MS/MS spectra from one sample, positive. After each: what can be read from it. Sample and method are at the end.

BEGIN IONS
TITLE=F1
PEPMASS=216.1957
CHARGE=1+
55.055 64 C4H7+
57.071 25 C4H9+
67.055 16 C5H7+
69.070 57 C5H9+
71.086 12 C5H11+
79.055 14 C6H7+
81.070 42 C6H9+
83.086 79 C6H11+
93.070 22 C7H9+
95.086 35 C7H11+
97.065 23 C6H9O+
97.101 52 C7H13+
107.086 38 C8H11+
109.101 12 C8H13+
111.081 21 C7H11O+
121.101 24 C9H13+ (loss of C3H13NO2)
125.096 16
163.148 100 C12H19+ (loss of 2 H2O + NH3)
164.151 12
181.158 63 C12H21O+ (loss of H2O + NH3)
198.185 33 C12H24NO+ (loss of H2O)
216.196 22 precursor
END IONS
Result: Ion formula C12H26NO2+; adduct and structure open. Class: Fatty Acyls. Retention time: 2.6 min.

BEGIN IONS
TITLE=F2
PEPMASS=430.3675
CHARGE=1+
55.055 4 C4H7+
67.055 5 C5H7+
69.070 6 C5H9+
70.066 6 C4H8N+
81.070 10 C6H9+
83.086 4 C6H11+
84.081 4 C5H10N+
93.070 5 C7H9+
95.086 8 C7H11+
105.070 5 C8H9+
107.086 4 C8H11+
109.101 5 C8H13+
119.085 4 C9H11+
133.101 4 C10H13+
145.101 6 C11H13+
157.101 4 C12H13+
159.117 4 C12H15+
185.133 4 C14H17+
208.206 4 C14H26N+
260.200 6 C17H26NO+
412.356 4 C28H46NO+ (loss of H2O)
430.367 100 precursor
END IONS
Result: Formula C28H47NO2 ([M+H]+), rings plus double bonds: 6. No structure assigned. Retention time: 2.5 min.

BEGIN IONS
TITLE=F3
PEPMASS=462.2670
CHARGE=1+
81.070 18 C6H9+
93.070 15 C7H9+
95.086 17 C7H11+
105.070 21 C8H9+
107.086 19 C8H11+
119.085 18 C9H11+
126.022 100 C2H8NO3S+
131.085 13 C10H11+
133.101 20 C10H13+
145.101 17 C11H13+
157.101 19 C12H13+
159.116 18 C12H15+
185.132 13 C14H17+
199.148 17 C15H19+
208.063 16 C7H14NO4S+
209.132 23 C16H17+
213.163 15 C16H21+
227.143 17
319.241 25
337.252 57 C24H33O+
338.255 14
462.266 85 precursor
END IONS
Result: Level 3: related to the [M+H-2H2O]+ ion of Taurocholic acid, CC(CCC(=O)NCCS(=O)(=O)O)C1CCC2C3C(O)CC4CC(O)CCC4(C)C3CC(O)C12C, with -H2O (-18.0106 Da). Ion formula C26H40NO4S+. The link is tentative. Retention time: 2.6 min.

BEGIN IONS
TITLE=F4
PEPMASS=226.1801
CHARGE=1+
55.055 28 C4H7+
57.071 15 C4H9+
67.055 15 C5H7+
69.070 24 C5H9+
79.055 13 C6H7+
81.070 33 C6H9+
83.086 32 C6H11+
93.070 18 C7H9+
95.086 26 C7H11+
97.065 8 C6H9O+
97.101 17 C7H13+
100.076 8 C5H10NO+
107.086 17 C8H11+
111.081 8 C7H11O+
121.101 15 C9H13+
124.112 6 C8H14N+
163.148 24 C12H19+ (loss of CH5NO2)
180.174 46 C12H22N+ (loss of CH2O2)
181.158 9 C12H21O+ (loss of CH3NO)
198.185 11
208.169 12
226.180 100 precursor
END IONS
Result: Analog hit: FA 13:1;O2 | [M+H-H2O]+ | delta -0.9840 | +HN -O. Ion formula C13H24NO2+. Most simply O replaced by NH (such as acid to amide), position undetermined. The scaffold is a hypothesis. Retention time: 2.6 min.

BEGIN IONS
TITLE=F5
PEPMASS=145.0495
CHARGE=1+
53.039 6 C4H5+ (loss of C2H4O4)
55.019 4 C3H3O+ (loss of C3H6O3)
57.034 5 C3H5O+ (loss of C3H4O3)
62.930 12
64.928 5
70.066 7
71.050 30 C4H7O+ (loss of C2H2O3)
81.034 12 C5H5O+ (loss of CH2O2 + H2O)
84.045 8
84.081 5
85.029 6 C4H5O2+ (loss of C2H4O2)
98.060 15
98.097 4
99.044 100 C5H7O2+ (loss of CH2O2)
100.048 7
100.076 5
103.956 5
121.966 34
123.964 13
127.039 23 C6H7O3+ (loss of H2O)
145.049 12 precursor
END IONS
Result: Ion formula C6H9O4+; adduct and structure open. Retention time: 2.6 min.

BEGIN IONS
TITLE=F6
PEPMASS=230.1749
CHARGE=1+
55.055 8 C4H7+
57.071 4 C4H9+
67.055 9 C5H7+
69.070 19 C5H9+
79.055 4 C6H7+
81.070 13 C6H9+
83.086 18 C6H11+
93.070 11 C7H9+
95.086 7 C7H11+
97.065 6 C6H9O+
107.086 9 C8H11+
109.101 5 C8H13+
111.081 4 C7H11O+
121.101 5 C9H13+
149.132 17 C11H17+ (loss of CH7NO3)
166.159 18 C11H20N+ (loss of CH2O2 + H2O)
167.143 6 C11H19O+ (loss of CH5NO2)
184.169 6 C11H22NO+ (loss of CH2O2)
194.154 6 C12H20NO+ (loss of 2 H2O)
212.164 100 C12H22NO2+ (loss of H2O)
213.167 14
END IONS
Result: C12H24NO3+; most likely C12H23NO3 as [M+H]+. No structure assigned. Class: Fatty Acyls. Retention time: 2.5 min.
Structure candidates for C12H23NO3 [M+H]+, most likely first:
12-amino-12-oxododecanoic acid, NC(=O)CCCCCCCCCCC(=O)O (in silico), p=21%
none of these, p=79%

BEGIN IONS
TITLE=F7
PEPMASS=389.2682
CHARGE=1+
67.055 34 C5H7+
81.070 65 C6H9+
91.054 34 C7H7+
93.070 60 C7H9+
95.086 62 C7H11+
105.070 62 C8H9+
107.086 57 C8H11+
119.086 43 C9H11+
121.101 30 C9H13+
131.086 35 C10H11+
133.101 39 C10H13+
135.117 32 C10H15+
145.101 35 C11H13+
147.117 39 C11H15+
149.023 84
157.101 48 C12H13+
159.117 49 C12H15+
335.236 35 C24H31O+ (loss of 3 H2O)
353.247 100 C24H33O2+ (loss of 2 H2O)
355.262 33
371.257 67 C24H35O3+ (loss of H2O)
389.268 63 precursor
END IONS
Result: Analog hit: cholic acid | CC(CCC(=O)O)C1CCC2C3C(O)CC4CC(O)CCC4(C)C3CC(O)C12C | [M+H-H2O]+ | delta -2.0157 | -H2. That gives C24H37O4+. The link is tentative. Retention time: 2.6 min.

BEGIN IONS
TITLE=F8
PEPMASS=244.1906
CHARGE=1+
55.055 11 C4H7+
57.071 6 C4H9+
67.055 7 C5H7+
69.070 11 C5H9+
79.055 5 C6H7+
81.070 14 C6H9+
83.086 15 C6H11+
93.070 7 C7H9+
95.086 12 C7H11+
97.065 4 C6H9O+
97.101 9 C7H13+
107.086 9 C8H11+
121.101 8 C9H13+
163.148 11 C12H19+ (loss of CH7NO3)
180.174 19 C12H22N+ (loss of CH2O2 + H2O)
181.158 4 C12H21O+ (loss of CH5NO2)
208.169 6 C13H22NO+ (loss of 2 H2O)
226.180 100 C13H24NO2+ (loss of H2O)
227.183 14
END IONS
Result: C13H26NO3+; most likely C13H25NO3 as [M+H]+. No structure assigned. Class: Fatty Acyls. Retention time: 2.6 min.
Structure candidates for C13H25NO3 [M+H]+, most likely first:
13-amino-13-oxotridecanoic acid, NC(=O)CCCCCCCCCCCC(=O)O (in silico), p=21%
none of these, p=79%

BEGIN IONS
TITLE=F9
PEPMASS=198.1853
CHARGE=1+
55.055 16 C4H7+
57.071 8 C4H9+
67.055 21 C5H7+
69.070 28 C5H9+
70.066 10 C4H8N+
71.050 10 C4H7O+
81.070 15 C6H9+
83.086 15 C6H11+
91.054 11 C7H7+
93.070 11 C7H9+
95.049 7 C6H7O+
95.086 14 C7H11+
97.101 9 C7H13+
107.086 10 C8H11+ (loss of C4H13NO)
109.101 100 C8H13+ (loss of C4H11NO)
110.105 7
121.101 8 C9H13+ (loss of C3H11NO)
127.112 17 C8H15O+ (loss of C4H9N)
152.070 7
154.086 7
163.148 10 C12H19+ (loss of H2O + NH3)
198.185 11 precursor
END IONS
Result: Ion formula C12H24NO+; adduct and structure open. Retention time: 2.6 min.

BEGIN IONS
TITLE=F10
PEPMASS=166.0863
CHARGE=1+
84.960 12
103.054 7 C8H7+ (loss of CH5NO2)
120.081 100 C8H10N+ (loss of CH2O2)
121.084 8
166.086 10 precursor
END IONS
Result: C9H12NO2+; most likely C9H11NO2 as [M+H]+. No structure assigned. Retention time: 2.6 min.
Structure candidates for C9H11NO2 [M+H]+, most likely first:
Phenylalanine, NC(Cc1ccccc1)C(=O)O, p=49%
none of these, p=51%

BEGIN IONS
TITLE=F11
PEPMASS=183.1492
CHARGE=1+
55.055 13 C4H7+
57.071 39 C4H9+
67.055 5 C5H7+
69.070 6 C5H9+
70.066 5 C4H8N+
72.081 100 C4H10N+
81.070 10 C6H9+
83.050 12 C5H7O+
83.086 5 C6H11+
86.097 19 C5H12N+ (loss of C5H7NO)
91.055 5 C7H7+ (loss of C3H12N2O)
95.086 6 C7H11+ (loss of C3H8N2O)
100.076 79 C5H10NO+ (loss of C5H9N)
107.086 5 C8H11+ (loss of C2H8N2O)
109.065 5 C7H9O+ (loss of C3H10N2)
113.964 14
123.044 7
125.000 14
136.076 17
154.086 10
156.138 8 C9H18NO+ (loss of HCN)
165.054 5
END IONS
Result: Ion formula C10H19N2O+; adduct and structure open. Retention time: 2.6 min.

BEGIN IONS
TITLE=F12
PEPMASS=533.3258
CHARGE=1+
70.066 25
81.070 14 C6H9+
84.081 14
86.097 38
104.107 23
105.070 15 C8H9+
107.086 14 C8H11+
119.085 14 C9H11+
126.022 73 C2H8NO3S+
157.101 14 C12H13+
159.116 14 C12H15+
184.073 50
199.148 16 C15H19+
208.063 13
209.132 21
227.143 19 C16H19O+
319.241 18
337.251 33 C16H37N2O3S+
462.266 100
463.269 26
480.277 44 C26H42NO5S+ (loss of 2 H2O + NH3)
498.289 16 C26H44NO6S+ (loss of H2O + NH3)
END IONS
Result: Formula C26H45NO7S, ion [M+NH4]+. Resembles Taurocholic acid (S(=O)(=O)(O)CCNC(=O)CCC(C)C1CCC2C3C(O)CC4CC(O)CCC4(C)C3CC(O)C12C) but not peak for peak; possibly an isomer. Compound class: Lipids and lipid-like molecules > Steroids and steroid derivatives. Retention time: 2.6 min.

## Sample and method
Species: Mus musculus
MS platform: Q Exactive Plus
Method: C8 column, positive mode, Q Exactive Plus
Treatment: infected, vehicle (water)
Material: liver
Time: 17 days after infection
Health: acute Chagas disease
Strain: C3H/HeJ
Study: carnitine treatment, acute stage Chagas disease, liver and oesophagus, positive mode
Keywords: Chagas disease, treatment, carnitine, benznidazole, liver, oesophagus
Accession: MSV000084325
